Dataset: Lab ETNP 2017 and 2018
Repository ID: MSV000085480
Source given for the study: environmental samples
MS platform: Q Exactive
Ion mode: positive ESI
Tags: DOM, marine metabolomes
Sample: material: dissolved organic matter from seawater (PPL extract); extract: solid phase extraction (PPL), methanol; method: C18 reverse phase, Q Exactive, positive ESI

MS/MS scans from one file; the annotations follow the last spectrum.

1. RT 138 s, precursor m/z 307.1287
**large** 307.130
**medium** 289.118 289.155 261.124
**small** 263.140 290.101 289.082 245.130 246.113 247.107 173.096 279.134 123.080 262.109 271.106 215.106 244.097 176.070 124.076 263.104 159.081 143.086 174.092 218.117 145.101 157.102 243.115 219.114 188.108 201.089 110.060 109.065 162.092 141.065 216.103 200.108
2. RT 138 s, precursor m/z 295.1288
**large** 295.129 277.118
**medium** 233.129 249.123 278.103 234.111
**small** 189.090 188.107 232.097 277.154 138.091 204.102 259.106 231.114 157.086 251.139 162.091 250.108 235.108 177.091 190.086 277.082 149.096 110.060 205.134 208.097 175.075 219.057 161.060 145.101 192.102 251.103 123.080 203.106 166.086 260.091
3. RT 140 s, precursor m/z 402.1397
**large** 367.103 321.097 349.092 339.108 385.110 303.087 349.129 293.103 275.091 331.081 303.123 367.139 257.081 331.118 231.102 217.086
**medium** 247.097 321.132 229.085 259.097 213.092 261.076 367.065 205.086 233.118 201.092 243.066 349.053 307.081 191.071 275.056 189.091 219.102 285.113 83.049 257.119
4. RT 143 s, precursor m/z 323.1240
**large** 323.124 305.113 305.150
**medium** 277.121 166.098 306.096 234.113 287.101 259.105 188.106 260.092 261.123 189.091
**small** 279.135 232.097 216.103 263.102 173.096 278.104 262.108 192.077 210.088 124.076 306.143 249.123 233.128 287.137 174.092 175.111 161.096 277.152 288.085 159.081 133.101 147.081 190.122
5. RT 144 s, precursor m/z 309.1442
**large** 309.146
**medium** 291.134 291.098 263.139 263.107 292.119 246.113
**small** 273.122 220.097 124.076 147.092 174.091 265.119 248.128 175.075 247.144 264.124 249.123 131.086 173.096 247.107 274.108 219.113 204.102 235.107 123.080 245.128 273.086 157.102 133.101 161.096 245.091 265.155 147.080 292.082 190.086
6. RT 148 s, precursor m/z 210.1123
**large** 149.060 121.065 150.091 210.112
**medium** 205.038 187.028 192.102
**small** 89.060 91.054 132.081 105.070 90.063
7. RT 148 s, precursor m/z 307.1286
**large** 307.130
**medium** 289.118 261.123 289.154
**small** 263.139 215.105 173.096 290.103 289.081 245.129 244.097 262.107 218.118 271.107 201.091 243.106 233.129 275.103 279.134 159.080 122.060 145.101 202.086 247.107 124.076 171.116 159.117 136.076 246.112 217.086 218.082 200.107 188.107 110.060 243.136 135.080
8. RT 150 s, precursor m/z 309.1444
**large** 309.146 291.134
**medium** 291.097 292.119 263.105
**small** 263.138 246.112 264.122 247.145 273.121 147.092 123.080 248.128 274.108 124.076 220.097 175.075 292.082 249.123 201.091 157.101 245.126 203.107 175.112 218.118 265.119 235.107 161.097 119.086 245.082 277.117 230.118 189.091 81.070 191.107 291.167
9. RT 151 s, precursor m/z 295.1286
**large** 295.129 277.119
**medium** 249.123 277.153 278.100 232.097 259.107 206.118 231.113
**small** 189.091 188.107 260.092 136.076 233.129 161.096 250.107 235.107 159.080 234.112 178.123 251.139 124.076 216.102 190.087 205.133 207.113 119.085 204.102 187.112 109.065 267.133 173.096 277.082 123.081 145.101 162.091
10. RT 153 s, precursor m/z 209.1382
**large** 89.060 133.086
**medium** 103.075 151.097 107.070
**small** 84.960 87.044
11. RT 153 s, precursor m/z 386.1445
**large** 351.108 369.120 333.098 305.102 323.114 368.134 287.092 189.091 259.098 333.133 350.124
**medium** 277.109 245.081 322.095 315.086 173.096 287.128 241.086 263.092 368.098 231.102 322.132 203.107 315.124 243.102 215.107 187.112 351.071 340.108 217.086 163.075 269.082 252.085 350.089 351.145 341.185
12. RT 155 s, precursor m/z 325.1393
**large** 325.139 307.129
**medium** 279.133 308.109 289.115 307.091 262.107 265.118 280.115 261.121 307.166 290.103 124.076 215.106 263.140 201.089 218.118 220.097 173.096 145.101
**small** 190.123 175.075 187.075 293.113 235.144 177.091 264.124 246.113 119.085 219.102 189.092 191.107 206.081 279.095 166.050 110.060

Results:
1 (307.1287): Composition C15H19N2O5+; not identified further.
Peak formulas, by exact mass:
  109.065 C7H9O+
  110.060 C6H8NO+
  123.080 C8H11O+
  124.076 C7H10NO+
  141.065 C6H9N2O2+
  143.086 C11H11+
  145.101 C11H13+
  157.102 C12H13+
  159.081 C11H11O+
  162.092 C10H12NO+
  173.096 C12H13O+
  174.092 C11H12NO+
  176.070 C10H10NO2+
  200.108 C13H14NO+
  215.106 C14H15O2+ loss of CH4N2O3
  218.117 C13H16NO2+ loss of C2H3NO3
  244.097 C14H14NO3+ loss of CH5NO2
  246.113 C14H16NO3+ loss of CH3NO2
  247.107 C13H15N2O3+ loss of C2H4O2
  261.124 C14H17N2O3+ loss of CH2O2
  263.140 C14H19N2O3+ loss of CO2
  279.134 C14H19N2O4+ loss of CO
  289.118 C15H17N2O4+ loss of H2O
  307.130 precursor
2 (295.1288): Composition C14H19N2O5+; not identified further.
Peak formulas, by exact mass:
  110.060 C6H8NO+
  123.080 C8H11O+
  138.091 C8H12NO+
  145.101 C11H13+
  149.096 C10H13O+
  157.086 C8H13O3+
  161.060 C10H9O2+
  162.091 C10H12NO+
  166.086 C9H12NO2+
  175.075 C11H11O2+
  177.091 C11H13O2+
  188.107 C12H14NO+
  190.086 C11H12NO2+
  192.102 C11H14NO2+
  203.106 C13H15O2+ loss of CH4N2O3
  204.102 C12H14NO2+ loss of C2H5NO3
  205.134 C12H17N2O+ loss of C2H2O4
  208.097 C11H14NO3+ loss of C3H5NO2
  232.097 C13H14NO3+ loss of CH5NO2
  233.129 C13H17N2O2+ loss of CH2O3
  234.111 C13H16NO3+ loss of CH3NO2
  235.108 C12H15N2O3+ loss of C2H4O2
  249.123 C13H17N2O3+ loss of CH2O2
  250.108 C13H16NO4+ loss of CH3NO
  251.103 C12H15N2O4+ loss of C2H4O
  251.139 C13H19N2O3+ loss of CO2
  277.118 C14H17N2O4+ loss of H2O
  295.129 precursor
3 (402.1397): Ion C17H24NO10+, likely [M+NH4]+ of C17H20O10; structure open.
Peak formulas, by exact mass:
  83.049 C5H7O+
  189.091 C12H13O2+
  201.092 C13H13O2+
  205.086 C12H13O3+
  213.092 C14H13O2+
  217.086 C13H13O3+
  219.102 C13H15O3+
  229.085 C14H13O3+
  231.102 C14H15O3+
  233.118 C14H17O3+
  243.066 C14H11O4+
  247.097 C14H15O4+
  257.081 C15H13O4+
  259.097 C15H15O4+
  261.076 C14H13O5+
  275.056 C14H11O6+
  275.091 C15H15O5+
  293.103 C15H17O6+
  303.087 C16H15O6+ loss of CH9NO4
  307.081 C15H15O7+ loss of C2H9NO3
  321.097 C16H17O7+ loss of CH7NO3
  331.081 C17H15O7+ loss of H9NO3
  339.108 C16H19O8+ loss of CH5NO2
  349.092 C17H17O8+ loss of 2 H2O + NH3
  367.103 C17H19O9+ loss of H2O + NH3
4 (323.1240): Composition C15H19N2O6+; not identified further.
Peak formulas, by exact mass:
  124.076 C7H10NO+
  133.101 C10H13+
  147.081 C10H11O+
  159.081 C11H11O+
  161.096 C11H13O+
  173.096 C12H13O+
  174.092 C11H12NO+
  175.111 C12H15O+
  188.106 C12H14NO+
  189.091 C12H13O2+
  190.122 C12H16NO+
  216.103 C13H14NO2+
  232.097 C13H14NO3+ loss of C2H5NO3
  233.128 C13H17N2O2+ loss of C2H2O4
  234.113 C13H16NO3+ loss of C2H3NO3
  249.123 C13H17N2O3+ loss of C2H2O3
  259.105 C11H17NO6+•
  260.092 C14H14NO4+ loss of CH5NO2
  261.123 C14H17N2O3+ loss of CH2O3
  262.108 C14H16NO4+ loss of CH3NO2
  263.102 C13H15N2O4+ loss of C2H4O2
  279.135 C14H19N2O4+ loss of CO2
  305.113 C15H17N2O5+ loss of H2O
  323.124 precursor
5 (309.1442): Composition C15H21N2O5+; not identified further.
Peak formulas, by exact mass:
  123.080 C8H11O+
  124.076 C7H10NO+
  131.086 C10H11+
  133.101 C10H13+
  147.080 C10H11O+
  147.092 C9H11N2+
  157.102 C12H13+
  161.096 C11H13O+
  173.096 C12H13O+
  174.091 C11H12NO+
  175.075 C11H11O2+
  190.086 C11H12NO2+
  204.102 C12H14NO2+
  219.113 C12H15N2O2+ loss of C3H6O3
  220.097 C12H14NO3+ loss of C3H7NO2
  235.107 C12H15N2O3+ loss of C3H6O2
  245.091 C13H13N2O3+ loss of C2H8O2
  245.128 C14H17N2O2+ loss of CH2O2 + H2O
  246.113 C14H16NO3+ loss of CH5NO2
  247.107 C13H15N2O3+ loss of C2H6O2
  247.144 C14H19N2O2+ loss of CH2O3
  248.128 C14H18NO3+ loss of CH3NO2
  249.123 C13H17N2O3+ loss of C2H4O2
  263.139 C14H19N2O3+ loss of CH2O2
  264.124 C14H18NO4+ loss of CH3NO
  265.119 C13H17N2O4+ loss of C2H4O
  265.155 C14H21N2O3+ loss of CO2
  273.122 C15H17N2O3+ loss of 2 H2O
  274.108 C15H16NO4+ loss of H2O + NH3
  291.134 C15H19N2O4+ loss of H2O
  309.146 precursor
6 (210.1123): Ion C11H16NO3+, likely [M+H]+ of C11H15NO3; structure open. Likely class: Carboxylic acids and derivatives.
Peak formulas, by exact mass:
  121.065 C8H9O+ loss of C3H7NO2
  149.060 C9H9O2+ loss of C2H7NO
  150.091 C9H12NO+ loss of C2H4O2
  192.102 C11H14NO2+ loss of H2O
  210.112 precursor
Candidates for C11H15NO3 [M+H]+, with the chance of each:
  methyl 2-(2-hydroxyethylamino)-2-phenylacetate, COC(=O)C(NCCO)c1ccccc1 (0.32)
  NCCOC(=O)CCc1ccccc1O (0.05)
  none of these (0.63)
7 (307.1286): Composition C15H19N2O5+; not identified further.
Peak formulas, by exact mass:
  110.060 C6H8NO+
  122.060 C7H8NO+
  124.076 C7H10NO+
  135.080 C9H11O+
  136.076 C8H10NO+
  145.101 C11H13+
  159.080 C11H11O+
  159.117 C12H15+
  171.116 C13H15+
  173.096 C12H13O+
  188.107 C12H14NO+
  200.107 C13H14NO+
  201.091 C13H13O2+
  202.086 C12H12NO2+
  217.086 C13H13O3+ loss of C2H6N2O2
  218.082 C12H12NO3+ loss of C3H7NO2
  218.118 C13H16NO2+ loss of C2H3NO3
  233.129 C13H17N2O2+ loss of C2H2O3
  244.097 C14H14NO3+ loss of CH5NO2
  245.129 C14H17N2O2+ loss of CH2O3
  246.112 C14H16NO3+ loss of CH3NO2
  247.107 C13H15N2O3+ loss of C2H4O2
  261.123 C14H17N2O3+ loss of CH2O2
  262.107 C14H16NO4+ loss of CH3NO
  263.139 C14H19N2O3+ loss of CO2
  271.107 C15H15N2O3+ loss of 2 H2O
  275.103 C14H15N2O4+ loss of CH4O
  279.134 C14H19N2O4+ loss of CO
  289.118 C15H17N2O4+ loss of H2O
  290.103 C15H16NO5+ loss of NH3
  307.130 precursor
8 (309.1444): Composition C15H21N2O5+; not identified further.
Peak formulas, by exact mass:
  81.070 C6H9+
  119.086 C9H11+
  123.080 C8H11O+
  124.076 C7H10NO+
  147.092 C9H11N2+
  157.101 C12H13+
  161.097 C11H13O+
  175.075 C11H11O2+
  175.112 C12H15O+
  189.091 C12H13O2+
  191.107 C12H15O2+
  201.091 C13H13O2+
  203.107 C13H15O2+
  218.118 C13H16NO2+ loss of C2H5NO3
  220.097 C12H14NO3+ loss of C3H7NO2
  230.118 C14H16NO2+ loss of CH5NO3
  235.107 C12H15N2O3+ loss of C3H6O2
  246.112 C14H16NO3+ loss of CH5NO2
  247.145 C14H19N2O2+ loss of CH2O3
  248.128 C14H18NO3+ loss of CH3NO2
  249.123 C13H17N2O3+ loss of C2H4O2
  263.138 C14H19N2O3+ loss of CH2O2
  264.122 C14H18NO4+ loss of CH3NO
  265.119 C13H17N2O4+ loss of C2H4O
  274.108 C15H16NO4+ loss of H2O + NH3
  291.134 C15H19N2O4+ loss of H2O
  309.146 precursor
9 (295.1286): Composition C14H19N2O5+; not identified further.
Peak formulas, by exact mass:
  109.065 C7H9O+
  119.085 C9H11+
  123.081 C8H11O+
  124.076 C7H10NO+
  136.076 C8H10NO+
  145.101 C11H13+
  159.080 C11H11O+
  161.096 C11H13O+
  162.091 C10H12NO+
  173.096 C12H13O+
  178.123 C11H16NO+
  187.112 C13H15O+
  188.107 C12H14NO+
  189.091 C12H13O2+
  190.087 C11H12NO2+
  204.102 C12H14NO2+ loss of C2H5NO3
  205.133 C12H17N2O+ loss of C2H2O4
  206.118 C12H16NO2+ loss of C2H3NO3
  207.113 C11H15N2O2+ loss of C3H4O3
  216.102 C13H14NO2+ loss of CH5NO3
  231.113 C13H15N2O2+ loss of CH2O2 + H2O
  232.097 C13H14NO3+ loss of CH5NO2
  233.129 C13H17N2O2+ loss of CH2O3
  234.112 C13H16NO3+ loss of CH3NO2
  235.107 C12H15N2O3+ loss of C2H4O2
  249.123 C13H17N2O3+ loss of CH2O2
  250.107 C13H16NO4+ loss of CH3NO
  251.139 C13H19N2O3+ loss of CO2
  259.107 C14H15N2O3+ loss of 2 H2O
  260.092 C14H14NO4+ loss of H2O + NH3
  267.133 C13H19N2O4+ loss of CO
  277.119 C14H17N2O4+ loss of H2O
  295.129 precursor
10 (209.1382): Ion C9H21O5+, likely [M+H]+ of C9H20O5; structure open. Likely class: Organooxygen compounds.
Peak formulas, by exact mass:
  89.060 C4H9O2+
  103.075 C5H11O2+
  107.070 C4H11O3+
  133.086 C6H13O3+ loss of C3H8O2
  151.097 C6H15O4+ loss of C3H6O
Candidates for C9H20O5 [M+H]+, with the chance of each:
  2-[2-[2-(2-hydroxyethoxy)ethoxy]ethoxy]propan-1-ol, CC(CO)OCCOCCOCCO (in silico) (0.16)
  COCCOCCOCCOCCO (0.06)
  none of these (0.78)
11 (386.1445): Composition C17H24NO9+; not identified further.
Peak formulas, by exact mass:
  163.075 C10H11O2+
  173.096 C12H13O+
  187.112 C13H15O+
  189.091 C12H13O2+
  203.107 C13H15O2+
  215.107 C14H15O2+
  217.086 C13H13O3+
  231.102 C14H15O3+
  241.086 C15H13O3+
  243.102 C15H15O3+
  245.081 C14H13O4+
  263.092 C14H15O5+
  269.082 C16H13O4+
  287.092 C16H15O5+ loss of CH9NO4
  305.102 C16H17O6+ loss of CH7NO3
  315.086 C17H15O6+ loss of H9NO3
  333.098 C17H17O7+ loss of 2 H2O + NH3
  350.124 C17H20NO7+ loss of 2 H2O
  351.108 C17H19O8+ loss of H2O + NH3
  368.134 C17H22NO8+ loss of H2O
12 (325.1393): Composition C15H21N2O6+; not identified further.
Peak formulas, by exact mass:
  110.060 C6H8NO+
  119.085 C9H11+
  124.076 C7H10NO+
  145.101 C11H13+
  166.050 C8H8NO3+
  173.096 C12H13O+
  175.075 C11H11O2+
  177.091 C11H13O2+
  187.075 C12H11O2+
  189.092 C12H13O2+
  190.123 C12H16NO+
  191.107 C12H15O2+
  206.081 C11H12NO3+
  215.106 C14H15O2+
  218.118 C13H16NO2+
  219.102 C13H15O3+
  220.097 C12H14NO3+
  235.144 C13H19N2O2+ loss of C2H2O4
  246.113 C14H16NO3+ loss of CH5NO3
  262.107 C14H16NO4+ loss of CH5NO2
  263.140 C14H19N2O3+ loss of CH2O3
  265.118 C13H17N2O4+ loss of C2H4O2
  279.133 C14H19N2O4+ loss of CH2O2
  290.103 C15H16NO5+ loss of H2O + NH3
  293.113 C14H17N2O5+ loss of CH4O
  307.129 C15H19N2O5+ loss of H2O
  325.139 precursor
